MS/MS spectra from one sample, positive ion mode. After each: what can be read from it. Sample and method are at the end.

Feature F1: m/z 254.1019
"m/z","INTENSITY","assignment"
"89.0599","0.54","C4H9O2+ loss of C8H7NO3"
"107.0714","0.06",""
"141.1607","0.08",""
"149.0234","1.00","C8H5O3+ loss of C4H11NO2"
"149.0650","0.06",""
"150.0249","0.06",""
"211.9861","0.07",""
"237.0752","0.86","C12H13O5+ loss of NH3"
"238.0779","0.10",""
"254.1014","0.15","C12H16NO5+ (precursor)"
Annotation: Composition C12H16NO5+; not identified further. tR 3.5 min.

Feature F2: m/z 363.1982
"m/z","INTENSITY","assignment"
"163.0725","1.00","C6H7N6+"
"164.0724","0.19",""
"177.0921","0.33",""
"193.0798","0.13",""
"207.0964","0.66","C7H15N2O5+ loss of C6H12N4O"
"209.0490","0.14",""
"221.2300","0.15",""
"255.1187","0.82",""
"301.1707","0.15",""
"331.1690","0.52",""
Annotation: Ion C13H27N6O6+, likely [M+H]+ of C13H26N6O6; structure open. Likely class: Organonitrogen compounds. tR 3.0 min.
Ranked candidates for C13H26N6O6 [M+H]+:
  COCN(CO)c1nc(N(CO)COC)nc(N(COC)COC)n1 (0.46)
  COCN(COC)c1nc(N(CO)CO)nc(N(COC)COC)n1 (0.08)
  COCN(CO)c1nc(N(COC)COC)nc(N(CO)C(C)O)n1 (0.04)
  not listed (0.42)

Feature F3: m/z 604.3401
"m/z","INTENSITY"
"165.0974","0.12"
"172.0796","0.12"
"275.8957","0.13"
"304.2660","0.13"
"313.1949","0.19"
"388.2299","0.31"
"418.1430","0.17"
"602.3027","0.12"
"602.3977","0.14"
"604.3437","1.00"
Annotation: Not annotated. tR 7.3 min.

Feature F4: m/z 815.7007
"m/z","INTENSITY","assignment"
"124.9992","0.06","C2H6O4P+"
"184.0735","1.00","C5H15NO4P+"
"185.0749","0.08",""
"302.8911","0.04",""
"363.8622","0.04",""
"395.0698","0.04",""
"434.9900","0.04",""
"545.3432","0.04",""
"549.7983","0.04",""
"815.6954","0.37","C47H96N2O6P+ (precursor)"
Annotation: Fragments are those of a sphingomyelin. Mass fits SM 42:1;O2, C47H95N2O6P, as [M+H]+. tR 7.0 min.

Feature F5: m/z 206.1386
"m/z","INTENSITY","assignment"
"103.0750","0.23","C5H11O2+ loss of C4H9NO2"
"125.9802","0.09",""
"177.0920","0.06",""
"184.9653","0.10",""
"188.1286","0.19","C9H18NO3+ loss of H2O"
"189.1111","0.22","C9H17O4+ loss of NH3"
"190.1164","0.22",""
"190.8738","0.05",""
"202.9756","0.11",""
"206.1396","1.00","C9H20NO4+ (precursor)"
Annotation: Composition C9H20NO4+; not identified further. tR 3.1 min.
Ranked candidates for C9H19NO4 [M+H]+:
  Dexpanthenol, CC(C)(CO)C(O)C(=O)NCCCO (0.13)
  not listed (0.87)

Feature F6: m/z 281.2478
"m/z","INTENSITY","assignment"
"97.1005","0.29","C7H13+ loss of C11H20O2"
"125.1322","0.41","C9H17+ loss of C9H16O2"
"139.1088","0.27",""
"165.1237","0.24",""
"179.1806","0.27","C13H23+ loss of C5H10O2"
"181.1597","0.27","C12H21O+ loss of C6H12O"
"221.2240","0.40",""
"245.2268","0.47","C18H29+ loss of 2 H2O"
"263.2383","1.00","C18H31O+ loss of H2O"
"264.2416","0.24",""
Annotation: Composition C18H33O2+; not identified further. tR 6.1 min.

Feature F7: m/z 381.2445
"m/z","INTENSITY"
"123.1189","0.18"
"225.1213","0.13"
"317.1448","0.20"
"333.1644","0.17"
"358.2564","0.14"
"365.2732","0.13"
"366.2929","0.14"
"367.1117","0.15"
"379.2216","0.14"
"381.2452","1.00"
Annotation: Not annotated. tR 5.6 min.

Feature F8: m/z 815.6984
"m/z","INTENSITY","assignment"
"98.9821","0.04",""
"104.1081","0.04",""
"184.0741","1.00","C5H15NO4P+"
"184.1037","0.04",""
"185.0758","0.14",""
"258.8797","0.04",""
"412.7648","0.04",""
"509.7094","0.04",""
"797.1859","0.04",""
"815.6993","0.25","C47H96N2O6P+ (precursor)"
Annotation: SM 42:1;O2, C47H95N2O6P, [M+H]+; sphingomyelin by its class-specific fragments. Sum composition; the individual chains are not resolved. tR 7.0 min.

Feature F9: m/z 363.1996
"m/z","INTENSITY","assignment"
"163.0730","1.00","C6H7N6+"
"177.0886","0.49","C7H9N6+ loss of C6H18O6"
"207.0968","0.91","C7H15N2O5+ loss of C6H12N4O"
"239.1250","0.69","C8H19N2O6+ loss of C5H8N4"
"255.1202","0.57","C11H17N3O4+•"
"256.1246","0.25",""
"269.1390","0.49",""
"283.1526","0.72",""
"331.1671","0.27",""
"349.1881","0.24",""
Annotation: Ion C13H27N6O6+, likely [M+H]+ of C13H26N6O6; structure open. Likely class: Organonitrogen compounds. tR 3.0 min.
Ranked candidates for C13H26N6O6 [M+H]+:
  COCN(CO)c1nc(N(CO)COC)nc(N(COC)COC)n1 (0.46)
  COCN(COC)c1nc(N(CO)CO)nc(N(COC)COC)n1 (0.08)
  COCN(CO)c1nc(N(COC)COC)nc(N(CO)C(C)O)n1 (0.04)
  not listed (0.42)

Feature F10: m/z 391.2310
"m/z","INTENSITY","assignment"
"163.0764","0.11",""
"177.0879","0.80",""
"207.0986","0.60",""
"239.1254","0.30",""
"253.1436","0.09",""
"283.1520","1.00","C13H21N3O4+•"
"284.1580","0.19",""
"315.1835","0.16",""
"329.1866","0.14",""
"359.1985","0.15",""
Annotation: Tentative: Hexa(methoxymethyl)melamine (C15H30N6O6, [M+H]+), COCN(COC)c1nc(N(COC)COC)nc(N(COC)COC)n1, or a close isomer. (Organic nitrogen compounds / Organonitrogen compounds). tR 3.7 min.

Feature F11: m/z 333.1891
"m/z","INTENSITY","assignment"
"163.0715","1.00",""
"165.0896","0.10",""
"177.0875","0.11",""
"225.1101","0.37","C10H15N3O3+•"
"232.9914","0.10",""
"239.1243","0.24","C9H15N6O2+ loss of C3H10O3"
"249.1474","0.09","C11H17N6O+ loss of CH8O4"
"271.1512","0.13","C10H19N6O3+ loss of C2H6O2"
"299.1404","0.08",""
"301.1599","0.22","C11H21N6O4+ loss of CH4O"
Annotation: Ion C12H25N6O5+, likely [M+H]+ of C12H24N6O5; structure open. tR 3.3 min.
Ranked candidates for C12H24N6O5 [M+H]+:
  COCN(COC)c1nc(NCO)nc(N(COC)COC)n1 (0.47)
  COCNc1nc(N(CO)COC)nc(N(COC)COC)n1 (0.30)
  not listed (0.23)

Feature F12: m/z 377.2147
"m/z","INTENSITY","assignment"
"163.0735","0.43","C6H7N6+"
"177.0877","0.88",""
"207.0993","1.00","C8H11N6O+ loss of C6H18O5"
"239.1236","0.43","C8H19N2O6+ loss of C6H10N4"
"269.1361","0.83","C12H19N3O4+•"
"270.1388","0.08",""
"283.1516","0.82","C11H19N6O3+ loss of C3H10O3"
"284.1543","0.13",""
"315.1747","0.16",""
"345.1870","0.55",""
Annotation: C14H28N6O6, [M+H]+: COCN(CO)c1nc(N(COC)COC)nc(N(COC)COC)n1 or an isomer (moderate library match). tR 3.5 min.

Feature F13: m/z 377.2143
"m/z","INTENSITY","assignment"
"163.0696","0.13",""
"177.0885","1.00","C7H9N6+"
"207.0984","0.87",""
"208.1049","0.11",""
"239.1228","0.26","C8H19N2O6+ loss of C6H10N4"
"269.1364","0.44","C12H19N3O4+•"
"283.1516","0.33","C11H19N6O3+ loss of C3H10O3"
"315.1779","0.10",""
"345.1803","0.25",""
"346.1873","0.14",""
Annotation: C14H28N6O6, [M+H]+: COCN(CO)c1nc(N(COC)COC)nc(N(COC)COC)n1 or an isomer (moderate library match). tR 3.4 min.

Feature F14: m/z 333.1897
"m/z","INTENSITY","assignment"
"163.0730","1.00","C6H7N6+ loss of C6H18O5"
"164.0728","0.18",""
"165.0888","0.49","C6H9N6+ loss of C6H16O5"
"195.0992","0.56","C9H13N3O2+•"
"196.0994","0.15",""
"225.1112","0.90","C10H15N3O3+•"
"226.1099","0.18",""
"239.1253","0.39","C9H15N6O2+ loss of C3H10O3"
"271.1490","0.35",""
"301.1639","0.39",""
Annotation: Ion C12H25N6O5+, likely [M+H]+ of C12H24N6O5; structure open. tR 2.9 min.
Ranked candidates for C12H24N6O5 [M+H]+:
  COCN(COC)c1nc(NCO)nc(N(COC)COC)n1 (0.47)
  COCNc1nc(N(CO)COC)nc(N(COC)COC)n1 (0.30)
  not listed (0.23)

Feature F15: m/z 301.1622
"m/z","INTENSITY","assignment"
"163.0719","1.00",""
"164.0767","0.14",""
"165.0870","0.09","C5H13N2O4+ loss of C6H8N4"
"177.0871","0.19","C6H13N2O4+ loss of C5H8N4"
"195.0973","0.28",""
"225.1114","0.71","C10H15N3O3+•"
"226.1108","0.06",""
"239.1225","0.11",""
"271.1518","0.19","C10H19N6O3+ loss of CH2O"
"298.0333","0.06",""
Annotation: Composition C11H21N6O4+; not identified further. May be an in-source fragment. tR 3.0 min.

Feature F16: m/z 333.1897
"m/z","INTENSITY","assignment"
"163.0729","1.00","C6H7N6+ loss of C6H18O5"
"165.0887","0.45","C6H9N6+ loss of C6H16O5"
"166.0861","0.13","C9H12NO2+ loss of C3H13N5O3"
"195.0970","0.89","C6H15N2O5+ loss of C6H10N4"
"207.1001","0.19","C10H13N3O2+•"
"209.1209","0.17",""
"225.1095","0.51","C10H15N3O3+•"
"239.1262","0.35",""
"240.1227","0.13","C10H16N4O3+•"
"301.1655","0.20",""
Annotation: Ion C12H25N6O5+, likely [M+H]+ of C12H24N6O5; structure open. tR 2.9 min.
Ranked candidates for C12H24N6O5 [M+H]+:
  COCN(COC)c1nc(NCO)nc(N(COC)COC)n1 (0.47)
  COCNc1nc(N(CO)COC)nc(N(COC)COC)n1 (0.30)
  not listed (0.23)

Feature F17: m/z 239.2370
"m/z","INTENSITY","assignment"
"81.0676","0.61",""
"82.0757","0.29",""
"83.0845","0.45","C6H11+ loss of C10H20O"
"85.1003","0.79","C6H13+ loss of C10H18O"
"86.1097","0.26",""
"95.0860","0.73","C7H11+ loss of C9H20O"
"97.1035","0.41",""
"109.1009","1.00","C8H13+ loss of C8H18O"
"111.1167","0.57","C8H15+ loss of C8H16O"
"123.1147","0.66",""
Annotation: Composition C16H31O+; not identified further. May be an in-source fragment. tR 7.5 min.

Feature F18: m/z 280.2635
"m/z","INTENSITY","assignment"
"95.0860","0.12","C7H11+ loss of C11H23NO"
"109.0994","0.12",""
"123.1146","0.09",""
"161.1337","0.07",""
"170.1520","0.08",""
"245.2245","0.27","C18H29+ loss of H2O + NH3"
"246.2303","0.08",""
"263.2359","0.68","C18H31O+ loss of NH3"
"264.2413","0.07",""
"280.2629","1.00","C18H34NO+ (precursor)"
Annotation: Composition C18H34NO+; not identified further. tR 6.7 min.

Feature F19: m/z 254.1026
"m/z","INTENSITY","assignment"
"89.0593","0.31","C4H9O2+ loss of C8H7NO3"
"99.1164","0.13",""
"149.0233","1.00","C8H5O3+ loss of C4H11NO2"
"150.0276","0.08",""
"164.9007","0.10",""
"165.0827","0.10",""
"219.1231","0.09",""
"232.9308","0.08",""
"237.0765","0.68","C12H13O5+ loss of NH3"
"254.0993","0.23","C12H16NO5+ (precursor)"
Annotation: Composition C12H16NO5+; not identified further. tR 3.5 min.

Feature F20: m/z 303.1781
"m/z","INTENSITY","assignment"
"165.0879","0.52",""
"166.0890","0.03",""
"195.0988","1.00","C9H13N3O2+•"
"196.0993","0.12",""
"241.1417","0.05","C9H17N6O2+ loss of C2H6O2"
"243.1496","0.01",""
"271.1509","0.18","C10H19N6O3+ loss of CH4O"
"272.1539","0.05",""
"289.0629","0.01",""
"301.0692","0.01",""
Annotation: Composition C11H23N6O4+; not identified further. tR 2.7 min.

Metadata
Sample origin: Homo sapiens
Acquired on: maXis
Preparation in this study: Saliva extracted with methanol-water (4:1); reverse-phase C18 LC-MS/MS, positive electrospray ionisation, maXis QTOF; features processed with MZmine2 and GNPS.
Method: C18 reverse phase, ESI positive, maXis
Clinical group: healthy, caries free
Extract: methanol-water (4:1)
Dentition stage: Mixed
Material: saliva
Study: Children Saliva
MassIVE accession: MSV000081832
